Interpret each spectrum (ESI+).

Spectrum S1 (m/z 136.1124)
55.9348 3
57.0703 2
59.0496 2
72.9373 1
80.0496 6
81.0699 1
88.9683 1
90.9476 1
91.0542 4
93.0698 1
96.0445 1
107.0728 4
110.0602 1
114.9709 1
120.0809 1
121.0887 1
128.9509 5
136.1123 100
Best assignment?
The ion is C9H14N+. (p = 0.98). RT 0.5 min.
Peak assignments: 57.0703: C4H9+ loss of C5H5N | 80.0496: C5H6N+ loss of C4H8 | 81.0699: C6H9+ loss of C3H5N | 91.0542: C7H7+ loss of C2H7N | 93.0698: C7H9+ loss of C2H5N | 107.0728: C7H9N+• | 120.0809: C8H10N+ loss of CH4 | 121.0887: C8H11N+• | 136.1123: C9H14N+ precursor

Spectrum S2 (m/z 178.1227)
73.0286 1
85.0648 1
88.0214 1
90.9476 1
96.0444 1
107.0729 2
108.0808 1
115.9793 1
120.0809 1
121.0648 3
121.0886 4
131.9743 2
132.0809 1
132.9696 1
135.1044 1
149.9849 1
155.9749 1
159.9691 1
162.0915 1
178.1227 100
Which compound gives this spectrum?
Ion C11H16NO+, likely [M+H]+ of C11H15NO; structure open. (p = 0.94). RT 0.5 min.
Peak assignments: 85.0648: C5H9O+ loss of C6H7N | 96.0444: C5H6NO+ loss of C6H10 | 107.0729: C7H9N+• | 108.0808: C7H10N+ loss of C4H6O | 120.0809: C8H10N+ loss of C3H6O | 121.0648: C8H9O+ loss of C3H7N | 121.0886: C8H11N+• | 132.0809: C9H10N+ loss of C2H6O | 135.1044: C9H13N+• | 162.0915: C10H12NO+ loss of CH4 | 178.1227: C11H16NO+ precursor

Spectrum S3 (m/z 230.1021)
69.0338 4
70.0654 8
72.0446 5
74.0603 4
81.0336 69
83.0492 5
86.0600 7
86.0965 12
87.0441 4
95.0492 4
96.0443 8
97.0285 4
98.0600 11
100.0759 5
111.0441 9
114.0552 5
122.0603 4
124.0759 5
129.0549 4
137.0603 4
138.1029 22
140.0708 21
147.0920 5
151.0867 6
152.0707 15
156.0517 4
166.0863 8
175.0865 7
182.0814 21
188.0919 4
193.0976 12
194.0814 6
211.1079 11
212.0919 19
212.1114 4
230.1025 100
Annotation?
The ion is C10H16NO5+. (p = 0.93). RT 0.4 min.
Peak assignments: 69.0338: C4H5O+ loss of C6H11NO4 | 70.0654: C4H8N+ loss of C6H8O5 | 72.0446: C3H6NO+ loss of C7H10O4 | 74.0603: C3H8NO+ loss of C7H8O4 | 81.0336: C5H5O+ loss of C5H11NO4 | 83.0492: C5H7O+ loss of C5H9NO4 | 86.0600: C4H8NO+ loss of C6H8O4 | 86.0965: C5H12N+ loss of C5H4O5 | 87.0441: C4H7O2+ loss of C6H9NO3 | 95.0492: C6H7O+ loss of C4H9NO4 | 96.0443: C5H6NO+ loss of C5H10O4 | 97.0285: C5H5O2+ loss of C5H11NO3 | 98.0600: C5H8NO+ loss of C5H8O4 | 100.0759: C5H10NO+ loss of C5H6O4 | 111.0441: C6H7O2+ loss of C4H9NO3 | 114.0552: C5H8NO2+ loss of C5H8O3 | 122.0603: C7H8NO+ loss of C3H8O4 | 124.0759: C7H10NO+ loss of C3H6O4 | 129.0549: C6H9O3+ loss of C4H7NO2 | 137.0603: C8H9O2+ loss of C2H7NO3 | 140.0708: C7H10NO2+ loss of C3H6O3 | 152.0707: C8H10NO2+ loss of C2H6O3 | 166.0863: C9H12NO2+ loss of CH2O2 + H2O | 182.0814: C9H12NO3+ loss of CH4O2 | 188.0919: C8H14NO4+ loss of C2H2O | 194.0814: C10H12NO3+ loss of 2 H2O | 212.0919: C10H14NO4+ loss of H2O | 230.1025: C10H16NO5+ precursor

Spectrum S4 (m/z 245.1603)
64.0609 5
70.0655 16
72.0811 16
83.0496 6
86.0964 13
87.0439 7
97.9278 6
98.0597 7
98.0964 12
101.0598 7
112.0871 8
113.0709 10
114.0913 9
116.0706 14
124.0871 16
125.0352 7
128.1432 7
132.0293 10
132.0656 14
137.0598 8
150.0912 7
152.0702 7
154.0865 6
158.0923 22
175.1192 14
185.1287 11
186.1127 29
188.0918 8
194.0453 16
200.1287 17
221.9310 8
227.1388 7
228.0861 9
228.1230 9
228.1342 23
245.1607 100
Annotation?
Ion formula probably C10H21N4O3+. Likely class: Carboxylic acids and derivatives. (p = 0.82). RT 0.5 min.
Peak assignments: 70.0655: C4H8N+ loss of C6H13N3O3 | 72.0811: C4H10N+ loss of C6H11N3O3 | 83.0496: C5H7O+ loss of C5H14N4O2 | 86.0964: C5H12N+ loss of C5H9N3O3 | 87.0439: C4H7O2+ loss of C6H14N4O | 98.0597: C5H8NO+ loss of C5H13N3O2 | 98.0964: C6H12N+ loss of C4H9N3O3 | 101.0598: C5H9O2+ loss of C5H12N4O | 112.0871: C5H10N3+ loss of C5H11NO3 | 113.0709: C5H9N2O+ loss of C5H12N2O2 | 114.0913: C6H12NO+ loss of C4H9N3O2 | 116.0706: C5H10NO2+ loss of C5H11N3O | 124.0871: C6H10N3+ loss of C4H11NO3 | 125.0352: C5H5N2O2+ loss of C5H16N2O | 128.1432: C8H18N+ loss of C2H3N3O3 | 132.0656: C5H10NO3+ loss of C5H11N3 | 137.0598: C8H9O2+ loss of C2H12N4O | 150.0912: C9H12NO+ loss of CH9N3O2 | 152.0702: C8H10NO2+ loss of C2H11N3O | 154.0865: C8H12NO2+ loss of C2H9N3O | 158.0923: C6H12N3O2+ loss of C4H9NO | 175.1192: C6H15N4O2+ loss of C4H6O | 185.1287: C9H17N2O2+ loss of CH4N2O | 186.1127: C9H16NO3+ loss of CH5N3 | 228.1342: C10H18N3O3+ loss of NH3 | 245.1607: C10H21N4O3+ precursor

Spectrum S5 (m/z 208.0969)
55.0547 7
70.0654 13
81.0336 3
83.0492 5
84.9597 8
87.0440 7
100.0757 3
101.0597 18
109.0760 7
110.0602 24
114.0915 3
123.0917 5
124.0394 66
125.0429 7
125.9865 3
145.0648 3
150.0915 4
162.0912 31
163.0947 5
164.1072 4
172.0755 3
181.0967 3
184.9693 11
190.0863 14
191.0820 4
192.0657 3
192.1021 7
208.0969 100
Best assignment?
The ion is C11H14NO3+. (p = 0.98). RT 0.4 min.
Peak assignments: 55.0547: C4H7+ loss of C7H7NO3 | 70.0654: C4H8N+ loss of C7H6O3 | 81.0336: C5H5O+ loss of C6H9NO2 | 83.0492: C5H7O+ loss of C6H7NO2 | 87.0440: C4H7O2+ loss of C7H7NO | 100.0757: C5H10NO+ loss of C6H4O2 | 101.0597: C5H9O2+ loss of C6H5NO | 110.0602: C6H8NO+ loss of C5H6O2 | 124.0394: C6H6NO2+ loss of C5H8O | 145.0648: C10H9O+ loss of CH5NO2 | 150.0915: C9H12NO+ loss of C2H2O2 | 162.0912: C10H12NO+ loss of CH2O2 | 164.1072: C10H14NO+ loss of CO2 | 172.0755: C11H10NO+ loss of 2 H2O | 190.0863: C11H12NO2+ loss of H2O | 192.0657: C10H10NO3+ loss of CH4 | 208.0969: C11H14NO3+ precursor

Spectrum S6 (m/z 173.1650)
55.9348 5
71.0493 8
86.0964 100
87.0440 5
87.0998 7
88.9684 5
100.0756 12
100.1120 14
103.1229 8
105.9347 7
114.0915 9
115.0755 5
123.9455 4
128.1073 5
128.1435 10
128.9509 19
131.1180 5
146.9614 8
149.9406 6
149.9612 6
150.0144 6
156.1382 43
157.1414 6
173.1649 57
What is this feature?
Ion C9H21N2O+, likely [M+H]+ of C9H20N2O; structure open. Likely class: Carboximidic acids and derivatives. (p = 0.94). RT 0.5 min.
Peak assignments: 71.0493: C4H7O+ loss of C5H14N2 | 86.0964: C5H12N+ loss of C4H9NO | 100.0756: C5H10NO+ loss of C4H11N | 100.1120: C6H14N+ loss of C3H7NO | 103.1229: C5H15N2+ loss of C4H6O | 114.0915: C6H12NO+ loss of C3H9N | 128.1073: C7H14NO+ loss of C2H7N | 128.1435: C8H18N+ loss of CH3NO | 131.1180: C6H15N2O+ loss of C3H6 | 156.1382: C9H18NO+ loss of NH3 | 173.1649: C9H21N2O+ precursor

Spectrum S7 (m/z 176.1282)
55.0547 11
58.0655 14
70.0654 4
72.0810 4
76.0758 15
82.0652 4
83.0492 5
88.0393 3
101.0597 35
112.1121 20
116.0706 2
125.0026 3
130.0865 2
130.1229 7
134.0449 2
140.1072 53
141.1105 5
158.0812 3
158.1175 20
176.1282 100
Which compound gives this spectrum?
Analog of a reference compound (CC(O)CNCCCCCC(=O)O); mass difference -14.0157, -CH2. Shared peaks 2, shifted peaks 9. That gives C8H17NO3 ([M+H]+). The formula is firmer than the structure. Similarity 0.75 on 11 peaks. RT 0.3 min.
Peak assignments: 55.0547: C4H7+ loss of C4H11NO3 | 58.0655: C3H8N+ loss of C5H10O3 | 70.0654: C4H8N+ loss of C4H10O3 | 76.0758: C3H10NO+ loss of C5H8O2 | 82.0652: C5H8N+ loss of C3H10O3 | 83.0492: C5H7O+ loss of C3H11NO2 | 101.0597: C5H9O2+ loss of C3H9NO | 112.1121: C7H14N+ loss of CH2O2 + H2O | 130.1229: C7H16NO+ loss of CH2O2 | 140.1072: C8H14NO+ loss of 2 H2O | 158.1175: C8H16NO2+ loss of H2O | 176.1282: C8H18NO3+ precursor

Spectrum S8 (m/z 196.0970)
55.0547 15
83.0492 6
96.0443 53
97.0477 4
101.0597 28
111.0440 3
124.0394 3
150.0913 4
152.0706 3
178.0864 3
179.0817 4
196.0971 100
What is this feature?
The ion is C10H14NO3+. (p = 0.99). RT 0.3 min.
Peak assignments: 55.0547: C4H7+ loss of C6H7NO3 | 83.0492: C5H7O+ loss of C5H7NO2 | 96.0443: C5H6NO+ loss of C5H8O2 | 101.0597: C5H9O2+ loss of C5H5NO | 111.0440: C6H7O2+ loss of C4H7NO | 124.0394: C6H6NO2+ loss of C4H8O | 150.0913: C9H12NO+ loss of CH2O2 | 152.0706: C8H10NO2+ loss of C2H4O | 178.0864: C10H12NO2+ loss of H2O | 196.0971: C10H14NO3+ precursor
Possible structures for C10H13NO3 [M+H]+ (probability): 5-(4-oxo-1-pyridinyl)pentanoic acid, O=C(O)CCCCn1ccc(=O)cc1: 14% | O=C([O-])CCCC[n+]1cccc(O)c1 (in silico): 3% | none of these: 83%

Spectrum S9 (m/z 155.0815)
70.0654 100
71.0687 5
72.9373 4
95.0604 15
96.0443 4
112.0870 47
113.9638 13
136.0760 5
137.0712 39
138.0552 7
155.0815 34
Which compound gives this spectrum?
Ion C7H11N2O2+, likely [M+H]+ of C7H10N2O2; structure open. (p = 0.94). RT 0.3 min.
Peak assignments: 70.0654: C4H8N+ loss of C3H3NO2 | 95.0604: C5H7N2+ loss of C2H4O2 | 96.0443: C5H6NO+ loss of C2H5NO | 137.0712: C7H9N2O+ loss of H2O | 138.0552: C7H8NO2+ loss of NH3 | 155.0815: C7H11N2O2+ precursor

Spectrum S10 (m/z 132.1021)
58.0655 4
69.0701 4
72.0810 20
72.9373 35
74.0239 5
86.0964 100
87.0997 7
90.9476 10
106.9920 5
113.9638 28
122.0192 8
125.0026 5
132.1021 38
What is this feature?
Ion C6H14NO2+, likely [M+H]+ of C6H13NO2; structure open. Likely class: Carboxylic acids and derivatives. (p = 0.99). RT 0.4 min.
Peak assignments: 58.0655: C3H8N+ loss of C3H6O2 | 69.0701: C5H9+ loss of CH5NO2 | 72.0810: C4H10N+ loss of C2H4O2 | 74.0239: C2H4NO2+ loss of C4H10 | 86.0964: C5H12N+ loss of CH2O2 | 132.1021: C6H14NO2+ precursor
Possible structures for C6H13NO2 [M+H]+ (probability): Leucine, CC(C)CC(N)C(=O)O: 29% | Isoleucine, CCC(C)C(N)C(=O)O: 12% | Norleucine, CCCCC(N)C(=O)O: 5% | none of these: 54%

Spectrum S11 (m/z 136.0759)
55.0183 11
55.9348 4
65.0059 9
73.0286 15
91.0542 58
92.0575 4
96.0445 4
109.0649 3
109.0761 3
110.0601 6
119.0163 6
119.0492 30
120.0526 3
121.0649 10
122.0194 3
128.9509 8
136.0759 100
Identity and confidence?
The ion is C8H10NO+. Possibly formed in the source. (p = 1.00). RT 0.4 min.
Peak assignments: 55.0183: C3H3O+ loss of C5H7N | 91.0542: C7H7+ loss of CH3NO | 96.0445: C5H6NO+ loss of C3H4 | 109.0649: C7H9O+ loss of HCN | 110.0601: C6H8NO+ loss of C2H2 | 119.0492: C8H7O+ loss of NH3 | 136.0759: C8H10NO+ precursor

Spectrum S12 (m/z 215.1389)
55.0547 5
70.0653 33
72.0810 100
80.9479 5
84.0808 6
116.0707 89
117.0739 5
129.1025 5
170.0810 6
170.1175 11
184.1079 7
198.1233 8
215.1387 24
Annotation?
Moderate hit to Valylproline, CC(C)C(N)C(=O)N1CCCC1C(=O)O; C10H18N2O3 as [M+H]+. The formula is firmer than the structure. (Organic acids and derivatives > Carboxylic acids and derivatives). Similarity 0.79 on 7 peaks. RT 0.4 min.
Peak assignments: 55.0547: C4H7+ loss of C6H12N2O3 | 70.0653: C4H8N+ loss of C6H11NO3 | 72.0810: C4H10N+ loss of C6H9NO3 | 84.0808: C5H10N+ loss of C5H9NO3 | 116.0707: C5H10NO2+ loss of C5H9NO | 129.1025: C6H13N2O+ loss of C4H6O2 | 170.0810: C8H12NO3+ loss of C2H7N | 215.1387: C10H19N2O3+ precursor

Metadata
Sample origin: Homo sapiens
MS platform: Q Exactive
Run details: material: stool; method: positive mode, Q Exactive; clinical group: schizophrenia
Project: Schizophrenia and aging study
MassIVE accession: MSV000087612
